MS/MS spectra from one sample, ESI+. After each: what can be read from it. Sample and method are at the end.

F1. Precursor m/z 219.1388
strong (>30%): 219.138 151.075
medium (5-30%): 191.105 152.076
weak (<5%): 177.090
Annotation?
The ion is C14H19O2+. Likely class: Benzopyrans. RT = 13.8 min.
Peaks: 151.075 C9H11O2+; 177.090 C11H13O2+; 191.105 C12H15O2+; 219.138 precursor
Candidates, with the chance of each: Cc1cc2c(c(C)c1O)CCC1(CCC1)O2 as [M+H]+ (0.12); 2-(2-hydroxyethyl)-2,5,8-trimethyl-3,4-dihydrochromen-6-ol, Cc1cc(O)c(C)c2c1OC(C)(CCO)CC2 as [M+H-H2O]+ (0.11); 2-(2-hydroxyethyl)-2,5,7-trimethyl-3,4-dihydrochromen-6-ol, Cc1cc2c(c(C)c1O)CCC(C)(CCO)O2 as [M+H-H2O]+ (0.06); Cc1c(O)cc2c(c1C)OC1(CCC1)CC2 as [M+H]+ (0.05); 2-(2-hydroxyethyl)-2,7,8-trimethyl-3,4-dihydrochromen-6-ol, Cc1c(O)cc2c(c1C)OC(C)(CCO)CC2 as [M+H-H2O]+ (0.03); not listed (0.63)

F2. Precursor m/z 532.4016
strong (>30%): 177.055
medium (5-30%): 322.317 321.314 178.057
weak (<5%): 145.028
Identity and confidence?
Ion C32H54NO5+, likely [M+NH4]+ of C32H50O5; structure open. RT = 14.2 min.
Peaks: 177.055 C10H9O3+; 321.314 C22H41O+

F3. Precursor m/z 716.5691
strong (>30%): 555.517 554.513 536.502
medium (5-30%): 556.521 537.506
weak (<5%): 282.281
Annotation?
[M+H-H2O]+ of HexCer 34:0;O4, C40H79NO10. RT = 14.3 min.
Peaks: 536.502 C34H66NO3+; 554.513 C34H68NO4+

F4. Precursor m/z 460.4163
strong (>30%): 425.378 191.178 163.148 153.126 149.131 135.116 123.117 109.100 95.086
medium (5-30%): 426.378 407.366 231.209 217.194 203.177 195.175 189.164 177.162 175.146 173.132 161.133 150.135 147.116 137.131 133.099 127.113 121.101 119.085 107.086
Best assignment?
Ion C30H54NO2+, likely [M+NH4]+ of C30H50O2; structure open. Likely class: Prenol lipids. RT = 14.5 min.
Peaks: 95.086 C7H11+; 109.100 C8H13+; 119.085 C9H11+; 147.116 C11H15+; 153.126 C10H17O+; 163.148 C12H19+; 173.132 C13H17+; 189.164 C14H21+; 191.178 C14H23+; 217.194 C16H25+; 231.209 C17H27+; 407.366 C30H47+; 425.378 C30H49O+
Candidates for C30H50O2 [M+NH4]+, with the chance of each: diepoxysqualene, CC(=CCCC=C(C)CCC=C(C)CCC1OC1(C)C)CCC=C(C)CCC1OC1(C)C (0.10); CC(=CCCC=C(C)CCC1OC1(C)C)CCC=C(C)CCC=C(C)CCC1OC1(C)C (0.04); Lup-20(29)-ene-2alpha,3beta-diol, C=C(C)C1CCC2(C)CCC3(C)C(CCC4C5(C)CC(O)C(O)C(C)(C)C5CCC43C)C12 (0.03); not listed (0.83)

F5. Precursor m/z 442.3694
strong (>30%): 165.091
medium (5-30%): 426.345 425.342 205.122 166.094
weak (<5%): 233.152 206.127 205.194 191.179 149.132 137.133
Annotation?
The ion is C29H48NO2+. RT = 14.6 min.
Peaks: 137.133 C10H17+; 165.091 C10H13O2+; 191.179 C14H23+; 205.122 C13H17O2+; 233.152 C15H21O2+; 425.342 C29H45O2+

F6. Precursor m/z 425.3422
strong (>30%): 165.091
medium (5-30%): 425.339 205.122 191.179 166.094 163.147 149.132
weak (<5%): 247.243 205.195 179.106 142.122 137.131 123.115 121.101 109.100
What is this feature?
The ion is C29H45O2+. Likely class: Prenol lipids. RT = 14.6 min.
Peaks: 109.100 C8H13+; 163.147 C12H19+; 165.091 C10H13O2+; 179.106 C11H15O2+; 191.179 C14H23+; 205.122 C13H17O2+; 425.339 precursor

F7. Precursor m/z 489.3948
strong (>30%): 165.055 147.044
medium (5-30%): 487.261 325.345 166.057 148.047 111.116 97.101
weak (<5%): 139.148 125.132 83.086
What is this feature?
The ion is C31H53O4+. RT = 14.6 min.
Peaks: 97.101 C7H13+; 111.116 C8H15+; 125.132 C9H17+; 147.044 C9H7O2+; 165.055 C9H9O3+; 325.345 C22H45O+

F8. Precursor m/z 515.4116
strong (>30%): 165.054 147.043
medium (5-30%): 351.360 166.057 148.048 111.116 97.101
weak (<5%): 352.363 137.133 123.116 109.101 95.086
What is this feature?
The ion is C33H55O4+. RT = 14.8 min.
Peaks: 97.101 C7H13+; 109.101 C8H13+; 111.116 C8H15+; 147.043 C9H7O2+; 165.054 C9H9O3+; 351.360 C24H47O+

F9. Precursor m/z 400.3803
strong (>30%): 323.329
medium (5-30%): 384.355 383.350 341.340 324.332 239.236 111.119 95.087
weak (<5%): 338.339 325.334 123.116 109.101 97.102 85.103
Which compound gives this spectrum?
Ion C24H50NO3+, likely [M+NH4]+ of C24H46O3; structure open. Likely class: Fatty Acyls. RT = 15.0 min.
Peaks: 97.102 C7H13+; 109.101 C8H13+; 239.236 C16H31O+; 323.329 C22H43O+; 341.340 C22H45O2+; 383.350 C24H47O3+

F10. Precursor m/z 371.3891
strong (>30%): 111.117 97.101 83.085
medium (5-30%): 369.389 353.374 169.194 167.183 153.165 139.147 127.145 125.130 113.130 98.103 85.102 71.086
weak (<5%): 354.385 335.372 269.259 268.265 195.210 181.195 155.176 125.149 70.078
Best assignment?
Ion C24H51O2+, likely [M+H]+ of C24H50O2; structure open. Likely class: Fatty Acyls. RT = 15.0 min.
Peaks: 71.086 C5H11+; 83.085 C6H11+; 97.101 C7H13+; 111.117 C8H15+; 139.147 C10H19+; 169.194 C12H25+
Candidates for C24H50O2 [M+H]+, with the chance of each: 1,24-Tetracosanediol, OCCCCCCCCCCCCCCCCCCCCCCCCO (0.07); tetracosane-1,14-diol, CCCCCCCCCCC(O)CCCCCCCCCCCCCO (0.06); tetracosane-1,15-diol, CCCCCCCCCC(O)CCCCCCCCCCCCCCO (0.04); tetracosane-1,12-diol, CCCCCCCCCCCCC(O)CCCCCCCCCCCO (0.04); tetracosane-1,19-diol, CCCCCC(O)CCCCCCCCCCCCCCCCCCO (0.03); not listed (0.76)

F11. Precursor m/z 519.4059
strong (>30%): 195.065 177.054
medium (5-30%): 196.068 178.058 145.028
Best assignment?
The ion is C32H55O5+. Likely class: Cinnamic acids and derivatives. RT = 15.0 min.
Peaks: 145.028 C9H5O2+; 177.054 C10H9O3+; 195.065 C10H11O4+

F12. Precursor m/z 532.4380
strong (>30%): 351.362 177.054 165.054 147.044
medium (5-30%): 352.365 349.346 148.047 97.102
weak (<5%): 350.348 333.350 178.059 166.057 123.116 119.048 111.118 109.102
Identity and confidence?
Ion C33H58NO4+, likely [M+NH4]+ of C33H54O4; structure open. Likely class: Cinnamic acids and derivatives. RT = 15.1 min.
Peaks: 147.044 C9H7O2+; 165.054 C9H9O3+; 177.054 C10H9O3+; 333.350 C24H45+; 349.346 C24H45O+; 351.362 C24H47O+

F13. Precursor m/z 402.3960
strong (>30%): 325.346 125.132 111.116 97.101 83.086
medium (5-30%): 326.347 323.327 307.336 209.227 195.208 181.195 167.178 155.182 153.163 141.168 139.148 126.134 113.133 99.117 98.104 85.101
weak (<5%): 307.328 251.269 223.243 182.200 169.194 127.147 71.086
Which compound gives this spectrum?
Ion C24H52NO3+, likely [M+NH4]+ of C24H48O3; structure open. RT = 15.1 min.
Peaks: 71.086 C5H11+; 83.086 C6H11+; 85.101 C6H13+; 97.101 C7H13+; 99.117 C7H15+; 111.116 C8H15+; 113.133 C8H17+; 125.132 C9H17+; 127.147 C9H19+; 139.148 C10H19+; 153.163 C11H21+; 167.178 C12H23+; 181.195 C13H25+; 307.336 C22H43+; 325.346 C22H45O+

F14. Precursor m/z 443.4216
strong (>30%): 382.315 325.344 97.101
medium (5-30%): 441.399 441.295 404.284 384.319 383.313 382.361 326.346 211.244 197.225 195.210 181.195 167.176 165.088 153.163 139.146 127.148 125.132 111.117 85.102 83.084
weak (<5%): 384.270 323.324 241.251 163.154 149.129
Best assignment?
The ion is C26H55N2O3+. This ion alone may not settle the call. RT = 15.1 min.
Peaks: 83.084 C6H11+; 97.101 C7H13+; 111.117 C8H15+; 125.132 C9H17+; 127.148 C9H19+; 153.163 C11H21+; 181.195 C13H25+; 195.210 C14H27+; 197.225 C14H29+; 325.344 C22H45O+

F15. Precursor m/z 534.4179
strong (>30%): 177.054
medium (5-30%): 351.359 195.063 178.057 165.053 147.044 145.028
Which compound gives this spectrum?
Ion C32H56NO5+, likely [M+NH4]+ of C32H52O5; structure open. Likely class: Cinnamic acids and derivatives. RT = 15.1 min.
Peaks: 145.028 C9H5O2+; 147.044 C9H7O2+; 165.053 C9H9O3+; 177.054 C10H9O3+

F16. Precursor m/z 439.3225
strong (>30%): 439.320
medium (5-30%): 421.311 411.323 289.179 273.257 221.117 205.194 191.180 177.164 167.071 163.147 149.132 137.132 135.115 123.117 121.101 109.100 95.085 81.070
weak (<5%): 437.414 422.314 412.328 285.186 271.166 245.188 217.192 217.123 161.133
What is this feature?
The ion is C29H43O3+. RT = 15.2 min.
Peaks: 81.070 C6H9+; 95.085 C7H11+; 109.100 C8H13+; 137.132 C10H17+; 161.133 C12H17+; 163.147 C12H19+; 167.071 C9H11O3+; 177.164 C13H21+; 191.180 C14H23+; 205.194 C15H25+; 221.117 C13H17O3+; 245.188 C17H25O+; 273.257 C20H33+; 289.179 C18H25O3+; 411.323 C28H43O2+; 421.311 C29H41O2+; 439.320 precursor

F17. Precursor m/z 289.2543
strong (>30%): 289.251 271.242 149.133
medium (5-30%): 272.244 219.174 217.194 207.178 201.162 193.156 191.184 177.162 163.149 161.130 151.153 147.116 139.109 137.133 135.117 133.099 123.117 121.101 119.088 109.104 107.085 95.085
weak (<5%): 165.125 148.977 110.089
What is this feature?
The ion is C20H33O+. RT = 15.2 min.
Peaks: 95.085 C7H11+; 107.085 C8H11+; 137.133 C10H17+; 147.116 C11H15+; 217.194 C16H25+; 219.174 C15H23O+; 271.242 C20H31+; 289.251 precursor

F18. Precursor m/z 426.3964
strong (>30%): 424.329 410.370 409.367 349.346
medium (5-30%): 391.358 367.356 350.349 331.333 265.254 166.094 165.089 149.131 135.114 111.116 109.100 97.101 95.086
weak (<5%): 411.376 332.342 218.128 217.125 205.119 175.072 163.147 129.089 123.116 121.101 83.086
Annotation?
Ion C26H52NO3+, likely [M+NH4]+ of C26H48O3; structure open. RT = 15.2 min.
Peaks: 95.086 C7H11+; 97.101 C7H13+; 109.100 C8H13+; 111.116 C8H15+; 331.333 C24H43+; 349.346 C24H45O+; 367.356 C24H47O2+; 409.367 C26H49O3+

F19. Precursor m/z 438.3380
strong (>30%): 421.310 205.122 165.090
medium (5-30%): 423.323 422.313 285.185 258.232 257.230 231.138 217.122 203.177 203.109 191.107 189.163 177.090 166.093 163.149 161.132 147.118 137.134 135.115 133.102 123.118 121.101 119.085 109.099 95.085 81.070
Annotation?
Best ion formula, uncertain: C29H44NO2+. RT = 15.3 min.
Peaks: 81.070 C6H9+; 95.085 C7H11+; 119.085 C9H11+; 133.102 C10H13+; 161.132 C12H17+; 165.090 C10H13O2+; 177.090 C11H13O2+; 189.163 C14H21+; 191.107 C12H15O2+; 205.122 C13H17O2+; 217.122 C14H17O2+; 231.138 C15H19O2+; 285.185 C19H25O2+; 421.310 C29H41O2+

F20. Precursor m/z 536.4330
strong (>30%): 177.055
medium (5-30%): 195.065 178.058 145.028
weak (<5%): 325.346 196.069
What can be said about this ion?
Ion C32H58NO5+, likely [M+NH4]+ of C32H54O5; structure open. Likely class: Cinnamic acids and derivatives. RT = 15.4 min.
Peaks: 145.028 C9H5O2+; 177.055 C10H9O3+; 195.065 C10H11O4+
Candidates for C32H54O5 [M+NH4]+, with the chance of each: COc1cc(C=CC(=O)OCCCCCCCCCCCCCCCCCCCCCCO)ccc1O (in silico) (0.10); CCCCCCCCCCCCCCCCC(O)CCCCCOC(=O)C=Cc1ccc(O)c(OC)c1 (in silico) (0.03); not listed (0.87)

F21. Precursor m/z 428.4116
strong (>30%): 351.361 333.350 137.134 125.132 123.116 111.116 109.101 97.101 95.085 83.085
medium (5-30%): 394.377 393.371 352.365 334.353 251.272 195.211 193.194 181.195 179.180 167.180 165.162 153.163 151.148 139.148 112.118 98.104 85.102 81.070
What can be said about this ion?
Ion C26H54NO3+, likely [M+NH4]+ of C26H50O3; structure open. RT = 15.4 min.
Peaks: 81.070 C6H9+; 83.085 C6H11+; 95.085 C7H11+; 97.101 C7H13+; 109.101 C8H13+; 111.116 C8H15+; 125.132 C9H17+; 139.148 C10H19+; 151.148 C11H19+; 153.163 C11H21+; 167.180 C12H23+; 181.195 C13H25+; 193.194 C14H25+; 195.211 C14H27+; 251.272 C18H35+; 333.350 C24H45+; 351.361 C24H47O+; 393.371 C26H49O2+

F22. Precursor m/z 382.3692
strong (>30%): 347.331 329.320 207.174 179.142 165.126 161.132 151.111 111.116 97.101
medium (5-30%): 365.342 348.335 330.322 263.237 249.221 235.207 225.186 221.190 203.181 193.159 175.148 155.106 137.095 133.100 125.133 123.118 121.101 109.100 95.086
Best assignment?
Ion C24H48NO2+, likely [M+NH4]+ of C24H44O2; structure open. RT = 15.4 min.
Peaks: 95.086 C7H11+; 97.101 C7H13+; 109.100 C8H13+; 111.116 C8H15+; 125.133 C9H17+; 133.100 C10H13+; 137.095 C9H13O+; 151.111 C10H15O+; 155.106 C9H15O2+; 161.132 C12H17+; 165.126 C11H17O+; 175.148 C13H19+; 179.142 C12H19O+; 193.159 C13H21O+; 207.174 C14H23O+; 329.320 C24H41+; 347.331 C24H43O+; 365.342 C24H45O2+

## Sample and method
Source: Euphorbia hirta
MS platform: Maxis II q-TOF
Preparation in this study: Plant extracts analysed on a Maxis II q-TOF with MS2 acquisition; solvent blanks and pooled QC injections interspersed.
Study design: Untargeted LC-MS/MS profiling of various Euphorbia species and plant parts (stems, trunks, pools) with QC and solvent blank runs. The design compares species, with no intervention.
Run details: material: stem
Project: Various plant parts
MassIVE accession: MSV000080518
